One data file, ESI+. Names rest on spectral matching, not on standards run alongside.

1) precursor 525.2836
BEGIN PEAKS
283.2036 / 1000 "C20H27O+"
284.2102 / 146
265.1947 / 119 "C20H25+"
301.2147 / 91 "C20H29O2+"
189.1263 / 52 "C13H17O+"
211.1521 / 44
197.1303 / 43
225.1627 / 40 "C17H21+"
199.1432 / 40
105.0333 / 40
209.1306 / 38
171.1208 / 28
405.2440 / 28
159.1173 / 24
343.2263 / 21
325.2163 / 20
END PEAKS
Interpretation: Composition C31H41O7+; not identified further. RT 488 s.

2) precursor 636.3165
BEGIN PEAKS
315.1942 / 1000 "C20H27O3+"
297.1833 / 873 "C20H25O2+"
437.2299 / 402 "C27H33O5+ (C9H13NO4 lost)"
163.1474 / 379 "C12H19+"
105.0333 / 365 "C7H5O+"
497.2503 / 364 "C29H37O7+ (C7H9NO2 lost)"
269.1878 / 357 "C19H25O+"
107.0494 / 327 "C7H7O+"
287.1985 / 248 "C19H27O2+"
279.1726 / 230 "C20H23O+"
273.1844 / 192 "C18H25O2+"
191.1438 / 162
255.1713 / 130
419.2184 / 129 "C27H31O4+"
251.1804 / 113
241.1945 / 100 "C18H25+"
298.1892 / 99
209.1326 / 95 "C16H17+"
316.1975 / 92
121.0995 / 78
161.1321 / 76 "C12H17+"
255.1384 / 76 "C17H19O2+"
375.2153 / 68 "C22H31O5+"
227.1427 / 60 "C16H19O+"
163.0754 / 57 "C10H11O2+"
401.2121 / 54 "C27H29O3+"
161.0932 / 52
239.1403 / 52
END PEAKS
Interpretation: Ion C36H46NO9+, likely [M+NH4]+ of C36H42O9; structure open. RT 488 s.

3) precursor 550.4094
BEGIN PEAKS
337.2364 / 1000 "C20H33O4+"
455.3501 / 756 "C30H47O3+ (C2H9NO3 lost)"
515.3703 / 254 "C32H51O5+ (H2O + NH3 lost)"
165.1264 / 251 "C11H17O+"
456.3565 / 171 "C30H48O3+•"
473.3646 / 170
550.4125 / 165 "C32H56NO6+ (precursor)"
338.2384 / 144
147.1168 / 133 "C11H15+"
499.3816 / 124
121.0999 / 110
421.3456 / 87 "C30H45O+ (C2H11NO5 lost)"
303.2306 / 83 "C20H31O2+"
319.2267 / 81 "C20H31O3+"
175.1481 / 79 "C13H19+"
285.2180 / 74
109.1029 / 72
173.1327 / 55 "C13H17+"
189.1599 / 50
437.3338 / 49
161.1294 / 49
135.1157 / 48 "C10H15+"
191.1803 / 48
163.1471 / 44 "C12H19+"
481.3615 / 41
177.1596 / 40
516.3694 / 37
133.1003 / 31
END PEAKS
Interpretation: Ion C32H56NO6+, likely [M+NH4]+ of C32H52O6; structure open. RT 488 s.

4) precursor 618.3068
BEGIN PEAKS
297.1842 / 1000 "C20H25O2+"
105.0336 / 472 "C7H5O+"
269.1889 / 446 "C19H25O+"
479.2420 / 438 "C29H35O6+ (C7H9NO2 lost)"
315.1950 / 383 "C20H27O3+"
437.2313 / 155
173.0962 / 137 "C12H13O+"
285.1477 / 136 "C18H21O3+"
163.1115 / 134
205.1208 / 129 "C13H17O2+"
123.0806 / 128 "C8H11O+"
279.1738 / 124 "C20H23O+"
298.1871 / 119
327.1565 / 111
287.1992 / 111 "C19H27O2+"
355.1506 / 109 "C21H23O5+"
391.2256 / 108 "C26H31O3+"
191.1060 / 95 "C12H15O2+"
313.1423 / 91
241.1945 / 89 "C18H25+"
241.1578 / 84 "C17H21O+"
227.1425 / 81 "C16H19O+"
145.1007 / 80
213.1271 / 73 "C15H17O+"
419.2224 / 68
199.1470 / 67 "C15H19+"
480.2464 / 66
187.1130 / 51
END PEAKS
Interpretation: Level 3: C36H40O8 | [M+NH4]+ | CC(=O)OC12CC(C)C(OC(=O)c3ccccc3)C1C=C(C)C(OC(=O)c1ccccc1)CC(=O)C(C)(C)C=CC(C)C2=O or isomer. Compound class: Lipids and lipid-like molecules > Prenol lipids. RT 495 s.

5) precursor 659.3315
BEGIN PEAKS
297.1858 / 1000 "C20H25O2+"
269.1872 / 653
313.1763 / 494 "C15H25N2O5+"
298.1873 / 428
279.1696 / 387 "C15H23N2O3+"
283.2065 / 339
123.0799 / 318 "C8H11O+"
131.0468 / 318
105.0326 / 306 "C7H5O+"
280.1748 / 289 "C12H26NO6+"
251.1803 / 281
285.1836 / 267 "C19H25O2+"
391.2318 / 238 "C19H35O8+"
295.1612 / 228
284.2111 / 155
223.1451 / 154
400.2228 / 144 "C24H32O5+•"
257.1240 / 140 "C12H19NO5+•"
227.1411 / 139 "C16H19O+"
392.2316 / 136
107.0854 / 127 "C8H11+"
163.1180 / 127
479.2481 / 126 "C35H31N2+ (C3H16O8 lost)"
270.1956 / 123 "C19H26O+•"
109.0661 / 122
173.1294 / 122
311.1692 / 121 "C13H27O8+"
159.1237 / 115
END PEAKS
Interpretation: Composition C38H47N2O8+; not identified further. Another ion of the same compound would help confirm this. RT 496 s.

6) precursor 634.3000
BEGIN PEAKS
313.1794 / 1000 "C20H25O3+"
123.0812 / 790
105.0336 / 479 "C7H5O+"
285.1853 / 466 "C19H25O2+"
231.1369 / 454 "C15H19O2+"
161.0968 / 368
295.1686 / 294 "C20H23O2+"
189.0925 / 283
203.1436 / 237 "C14H19O+"
267.1729 / 200 "C19H23O+"
205.1214 / 186 "C13H17O2+"
213.1275 / 186 "C15H17O+"
314.1824 / 147
407.2309 / 130 "C22H33NO6+•"
331.1901 / 124 "C20H27O4+"
149.0954 / 111 "C10H13O+"
147.0845 / 108
271.1693 / 108 "C18H23O2+"
177.1286 / 101
201.1269 / 98 "C14H17O+"
253.1599 / 98
217.0843 / 95 "C13H13O3+"
181.1213 / 92 "C11H17O2+"
145.1016 / 90 "C11H13+"
207.1019 / 89 "C12H15O3+"
121.1018 / 81
107.0490 / 79 "C7H7O+"
173.0971 / 73
END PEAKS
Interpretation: Ion C36H44NO9+, likely [M+NH4]+ of C36H40O9; structure open. RT 501 s.

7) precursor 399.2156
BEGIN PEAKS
279.1745 / 1000 "C20H23O+ (C4H8O4 lost)"
237.1624 / 801 "C18H21+ (C6H10O5 lost)"
297.1810 / 275
195.1148 / 258
236.1569 / 188
235.1495 / 149
399.2163 / 135 "C24H31O5+ (precursor)"
381.3136 / 120
209.1326 / 119 "C16H17+ (C8H14O5 lost)"
255.1753 / 107
181.1031 / 106
251.1817 / 104
221.1305 / 97 "C17H17+ (C7H14O5 lost)"
197.1335 / 95
223.1113 / 93 "C16H15O+ (C8H16O4 lost)"
261.1607 / 92
149.1320 / 91 "C11H17+"
380.3023 / 89
238.1643 / 88
150.1329 / 85
207.1720 / 83
135.1142 / 82
173.1021 / 81
109.0933 / 74
125.0900 / 74
93.0755 / 73
280.1770 / 73
211.1003 / 71
END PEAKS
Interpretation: Composition C24H31O5+; not identified further. Another ion of the same compound would help confirm this. RT 502 s.

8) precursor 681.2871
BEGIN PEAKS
439.2063 / 1000 "C24H32NaO6+"
621.2681 / 377
499.2246 / 179
440.2037 / 109 "C22H32O9+•"
681.2905 / 66 "C35H46NaO12+ (precursor)"
379.1897 / 58 "C24H27O4+"
622.2599 / 52
133.1012 / 36
147.1208 / 36
417.2438 / 36
440.2526 / 31
319.1618 / 26
440.2723 / 25
500.2345 / 25
269.1812 / 22
559.2439 / 22
END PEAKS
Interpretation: Ion C35H46NaO12+, likely [M+Na]+ of C35H46O12; structure open. RT 505 s.
Candidates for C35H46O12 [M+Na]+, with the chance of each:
  CC(=O)OC1CC(C)(O)CC2C1(OC(C)=O)CC1(C)C(OC(C)=O)C3C(OC(=O)c4ccccc4)C(C)CC3(O)C(OC(C)=O)C21C (0.07)
  CC(=O)OC1C2C(OC(=O)c3ccccc3)C(C)CC2(O)C(OC(C)=O)C2(C)C3CC(C)(OC(C)=O)CC(O)C3(OC(C)=O)CC12C (0.04)
  not listed (0.89)

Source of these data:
Source given for the study: eudicotyledons
Instrument: Maxis II q-TOF
Preparation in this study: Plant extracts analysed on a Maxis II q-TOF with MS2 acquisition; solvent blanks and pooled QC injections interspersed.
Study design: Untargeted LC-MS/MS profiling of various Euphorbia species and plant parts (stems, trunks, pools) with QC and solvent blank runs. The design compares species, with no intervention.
Title: Various plant parts
MassIVE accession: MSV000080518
